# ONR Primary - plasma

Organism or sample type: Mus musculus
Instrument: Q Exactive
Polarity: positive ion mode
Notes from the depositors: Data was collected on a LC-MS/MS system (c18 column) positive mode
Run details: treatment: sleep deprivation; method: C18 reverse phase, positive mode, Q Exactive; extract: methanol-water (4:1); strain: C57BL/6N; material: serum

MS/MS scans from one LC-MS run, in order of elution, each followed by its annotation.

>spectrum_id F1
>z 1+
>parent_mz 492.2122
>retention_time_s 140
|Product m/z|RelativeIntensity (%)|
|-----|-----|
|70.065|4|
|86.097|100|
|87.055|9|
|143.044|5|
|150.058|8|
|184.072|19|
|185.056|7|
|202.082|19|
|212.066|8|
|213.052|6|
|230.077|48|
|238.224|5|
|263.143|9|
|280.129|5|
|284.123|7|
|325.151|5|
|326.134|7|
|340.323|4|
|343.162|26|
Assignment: Likely formula C19H33N5O8S ([M+H]+, ion C19H34N5O8S+). Class: Polypeptides. Confidence 0.99.
Possible structures for C19H33N5O8S [M+H]+ (probability): CSCCC(NC(=O)C(CC(C)C)NC(=O)C(CC(=O)O)NC(=O)C(N)CC(N)=O)C(=O)O (in silico) (0.13) | CCC(C)C(NC(=O)C(CC(=O)O)NC(=O)C(N)CC(N)=O)C(=O)NC(CCSC)C(=O)O (in silico) (0.07) | other (0.80)

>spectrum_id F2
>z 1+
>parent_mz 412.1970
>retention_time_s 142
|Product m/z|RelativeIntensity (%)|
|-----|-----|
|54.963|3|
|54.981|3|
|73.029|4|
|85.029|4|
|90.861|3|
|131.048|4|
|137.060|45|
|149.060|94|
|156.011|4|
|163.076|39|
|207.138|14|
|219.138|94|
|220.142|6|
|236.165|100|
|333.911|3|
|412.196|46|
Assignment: Likely formula C20H29NO8 ([M+H]+, ion C20H30NO8+). Confidence 0.96.

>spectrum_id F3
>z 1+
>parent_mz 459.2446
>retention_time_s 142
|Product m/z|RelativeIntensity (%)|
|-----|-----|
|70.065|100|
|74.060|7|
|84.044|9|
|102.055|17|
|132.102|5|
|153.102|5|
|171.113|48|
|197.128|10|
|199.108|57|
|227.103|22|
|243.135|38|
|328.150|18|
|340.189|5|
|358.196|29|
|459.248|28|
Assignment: Likely formula C20H34N4O8 ([M+H]+, ion C20H35N4O8+). Confidence 1.00.
Possible structures for C20H34N4O8 [M+H]+ (probability): CC(C)CC(NC(=O)C(CCC(=O)O)NC(=O)C1CCCN1C(=O)C(N)C(C)O)C(=O)O (in silico) (0.13) | CCC(C)C(NC(=O)C(CCC(=O)O)NC(=O)C1CCCN1C(=O)C(N)C(C)O)C(=O)O (in silico) (0.04) | other (0.83)

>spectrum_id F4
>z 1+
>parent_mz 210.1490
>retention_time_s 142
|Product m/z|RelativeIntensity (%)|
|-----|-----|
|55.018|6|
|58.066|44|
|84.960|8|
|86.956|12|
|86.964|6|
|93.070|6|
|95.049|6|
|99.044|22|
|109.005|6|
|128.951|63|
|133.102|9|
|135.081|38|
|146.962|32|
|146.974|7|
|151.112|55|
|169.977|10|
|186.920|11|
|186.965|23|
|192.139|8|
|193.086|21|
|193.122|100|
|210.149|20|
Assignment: Ion formula C12H20NO2+; adduct and structure open. Confidence 0.98.

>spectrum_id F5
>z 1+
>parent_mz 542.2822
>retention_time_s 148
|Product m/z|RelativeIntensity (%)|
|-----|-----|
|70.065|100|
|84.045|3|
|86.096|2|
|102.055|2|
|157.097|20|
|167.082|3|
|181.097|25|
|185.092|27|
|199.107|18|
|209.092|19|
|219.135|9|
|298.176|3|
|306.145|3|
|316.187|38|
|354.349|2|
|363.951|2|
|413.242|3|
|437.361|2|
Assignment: Likely formula C24H39N5O9 ([M+H]+, ion C24H40N5O9+). Class: Polypeptides. Confidence 0.99.

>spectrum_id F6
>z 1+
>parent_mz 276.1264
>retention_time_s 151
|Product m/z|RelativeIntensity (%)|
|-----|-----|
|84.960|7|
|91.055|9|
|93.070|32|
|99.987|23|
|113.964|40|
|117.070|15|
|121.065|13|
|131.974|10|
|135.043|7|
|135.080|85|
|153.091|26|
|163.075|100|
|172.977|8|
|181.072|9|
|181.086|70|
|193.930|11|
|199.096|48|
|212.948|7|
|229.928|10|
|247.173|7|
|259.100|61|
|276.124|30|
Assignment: Ion formula C12H22NO4S+; adduct and structure open. Confidence 0.99.

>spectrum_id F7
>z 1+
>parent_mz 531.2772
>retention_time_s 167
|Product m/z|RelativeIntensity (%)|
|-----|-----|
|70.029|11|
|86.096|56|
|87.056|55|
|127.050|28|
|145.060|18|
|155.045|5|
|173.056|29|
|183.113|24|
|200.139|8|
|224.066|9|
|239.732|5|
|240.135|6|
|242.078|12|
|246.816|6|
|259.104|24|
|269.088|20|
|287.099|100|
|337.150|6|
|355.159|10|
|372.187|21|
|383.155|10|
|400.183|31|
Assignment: Likely formula C22H38N6O9 ([M+H]+, ion C22H39N6O9+). Confidence 1.00.

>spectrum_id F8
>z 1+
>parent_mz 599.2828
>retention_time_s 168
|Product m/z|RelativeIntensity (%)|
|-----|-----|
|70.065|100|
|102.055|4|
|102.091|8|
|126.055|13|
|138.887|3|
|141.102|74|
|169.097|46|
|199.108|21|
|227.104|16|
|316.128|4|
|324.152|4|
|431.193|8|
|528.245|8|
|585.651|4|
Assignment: Likely formula C29H38N6O8 ([M+H]+, ion C29H39N6O8+). Class: Polypeptides. Confidence 1.00.
Possible structures for C29H38N6O8 [M+H]+ (probability): CC(N)C(=O)N1CCCC1C(=O)N1CCCC1C(=O)NC(CCC(=O)O)C(=O)NC(Cc1c[nH]c2ccccc12)C(=O)O (in silico) (0.22) | other (0.78)

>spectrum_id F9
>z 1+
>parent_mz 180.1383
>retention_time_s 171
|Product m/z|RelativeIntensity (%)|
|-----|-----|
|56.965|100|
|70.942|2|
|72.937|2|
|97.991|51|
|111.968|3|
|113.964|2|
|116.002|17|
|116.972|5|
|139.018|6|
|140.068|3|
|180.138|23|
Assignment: No annotation.

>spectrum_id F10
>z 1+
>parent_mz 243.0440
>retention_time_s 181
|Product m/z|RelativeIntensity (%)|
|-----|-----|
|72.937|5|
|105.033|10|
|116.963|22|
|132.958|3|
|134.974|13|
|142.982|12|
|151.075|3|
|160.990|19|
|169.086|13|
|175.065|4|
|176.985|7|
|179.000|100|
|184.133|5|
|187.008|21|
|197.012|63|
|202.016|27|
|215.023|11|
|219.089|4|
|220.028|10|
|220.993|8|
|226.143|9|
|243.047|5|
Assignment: Unknown.

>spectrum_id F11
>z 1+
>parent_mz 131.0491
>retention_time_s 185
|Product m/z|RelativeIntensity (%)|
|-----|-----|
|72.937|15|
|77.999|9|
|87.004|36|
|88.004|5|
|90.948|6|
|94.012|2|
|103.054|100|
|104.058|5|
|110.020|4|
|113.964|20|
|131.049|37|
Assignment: Ion formula C9H7O+; adduct and structure open. Confidence 0.92.
Possible structures (probability): Cinnamic acid, O=C(O)C=Cc1ccccc1 as [M+H-H2O]+ (0.22) | Indenone, O=C1C=Cc2ccccc21 as [M+H]+ (0.04) | other (0.74)

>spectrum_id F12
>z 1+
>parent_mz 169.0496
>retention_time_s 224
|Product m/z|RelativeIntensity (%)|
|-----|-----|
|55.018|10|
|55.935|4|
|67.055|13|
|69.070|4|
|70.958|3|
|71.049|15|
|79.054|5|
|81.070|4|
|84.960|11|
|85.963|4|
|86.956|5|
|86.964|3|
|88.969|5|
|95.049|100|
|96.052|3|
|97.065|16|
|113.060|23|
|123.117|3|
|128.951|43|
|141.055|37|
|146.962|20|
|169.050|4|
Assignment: Ion formula C8H9O4+; adduct and structure open. Confidence 1.00.
Possible structures for C8H8O4 [M+H]+ (probability): Norcantharidin, O=C1OC(=O)C2C3CCC(O3)C12 (0.35) | 8,10-dioxatricyclo[4.3.1.01,6]decane-7,9-dione, O=C1OC(=O)C23CCCCC12O3 (0.04) | other (0.61)

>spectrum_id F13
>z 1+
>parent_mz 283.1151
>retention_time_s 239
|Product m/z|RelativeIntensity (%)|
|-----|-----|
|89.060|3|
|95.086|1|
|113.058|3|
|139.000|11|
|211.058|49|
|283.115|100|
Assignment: Likely formula C12H20O6 ([M+Na]+, ion C12H20NaO6+). Confidence 0.99.

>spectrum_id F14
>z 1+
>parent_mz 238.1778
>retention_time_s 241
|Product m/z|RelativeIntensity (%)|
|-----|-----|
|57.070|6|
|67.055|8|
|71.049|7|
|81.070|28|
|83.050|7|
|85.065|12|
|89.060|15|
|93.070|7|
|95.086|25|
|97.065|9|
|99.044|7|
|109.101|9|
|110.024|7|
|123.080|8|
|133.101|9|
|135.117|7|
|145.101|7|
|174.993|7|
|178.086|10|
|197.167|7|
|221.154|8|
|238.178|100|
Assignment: Ion formula C12H25NNaO2+; adduct and structure open. Another ion of the same compound would help confirm this. Confidence 0.98.

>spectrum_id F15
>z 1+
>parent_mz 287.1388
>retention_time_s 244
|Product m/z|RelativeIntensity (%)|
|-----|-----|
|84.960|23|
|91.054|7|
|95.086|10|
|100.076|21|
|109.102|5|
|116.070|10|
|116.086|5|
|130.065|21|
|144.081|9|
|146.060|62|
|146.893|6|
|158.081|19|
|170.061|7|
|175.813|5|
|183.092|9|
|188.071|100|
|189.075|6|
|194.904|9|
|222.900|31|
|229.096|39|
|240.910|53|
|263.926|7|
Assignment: Likely formula C16H18N2O3 ([M+H]+, ion C16H19N2O3+). Confidence 0.93.
Possible structures for C16H18N2O3 [M+H]+ (probability): CC(=O)C=C(C)NC(Cc1c[nH]c2ccccc12)C(=O)O (0.49) | other (0.51)

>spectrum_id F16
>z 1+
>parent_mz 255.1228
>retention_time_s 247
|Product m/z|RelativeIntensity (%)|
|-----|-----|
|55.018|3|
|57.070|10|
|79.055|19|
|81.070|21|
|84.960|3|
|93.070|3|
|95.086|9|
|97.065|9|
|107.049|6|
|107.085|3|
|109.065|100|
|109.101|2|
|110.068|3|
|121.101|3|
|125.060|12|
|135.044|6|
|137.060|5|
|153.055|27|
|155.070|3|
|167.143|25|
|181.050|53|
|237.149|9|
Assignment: Ion formula C13H19O5+; adduct and structure open. Confidence 0.97.

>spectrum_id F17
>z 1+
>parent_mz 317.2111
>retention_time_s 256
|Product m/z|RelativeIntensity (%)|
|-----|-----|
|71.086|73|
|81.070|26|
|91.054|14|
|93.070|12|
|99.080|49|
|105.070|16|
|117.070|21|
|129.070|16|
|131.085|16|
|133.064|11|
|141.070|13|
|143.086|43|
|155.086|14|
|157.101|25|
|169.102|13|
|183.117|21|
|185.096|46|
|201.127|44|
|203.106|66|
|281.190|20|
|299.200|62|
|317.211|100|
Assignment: Ion formula C20H29O3+; adduct and structure open. Confidence 1.00.

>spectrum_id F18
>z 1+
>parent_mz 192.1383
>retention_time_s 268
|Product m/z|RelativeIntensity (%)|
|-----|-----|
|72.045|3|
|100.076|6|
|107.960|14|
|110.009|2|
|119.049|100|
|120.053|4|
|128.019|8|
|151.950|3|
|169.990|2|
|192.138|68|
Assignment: Ion formula C12H18NO+; adduct and structure open. Class: Benzene and substituted derivatives. Confidence 1.00.

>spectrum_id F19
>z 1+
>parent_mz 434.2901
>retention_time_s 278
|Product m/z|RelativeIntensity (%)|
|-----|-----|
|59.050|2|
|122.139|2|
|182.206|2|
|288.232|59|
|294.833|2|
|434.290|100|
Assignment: Ion formula C25H40NO5+; adduct and structure open. Class: Organooxygen compounds. Confidence 0.98.

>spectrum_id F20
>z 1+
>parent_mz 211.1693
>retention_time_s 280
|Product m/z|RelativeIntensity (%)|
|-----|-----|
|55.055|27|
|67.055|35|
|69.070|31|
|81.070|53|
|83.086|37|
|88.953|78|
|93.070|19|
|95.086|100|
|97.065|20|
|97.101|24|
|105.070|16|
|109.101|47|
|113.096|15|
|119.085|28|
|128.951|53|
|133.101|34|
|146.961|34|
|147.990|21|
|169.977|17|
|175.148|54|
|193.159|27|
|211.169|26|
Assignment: Ion formula C13H23O2+; adduct and structure open. Confidence 0.92.
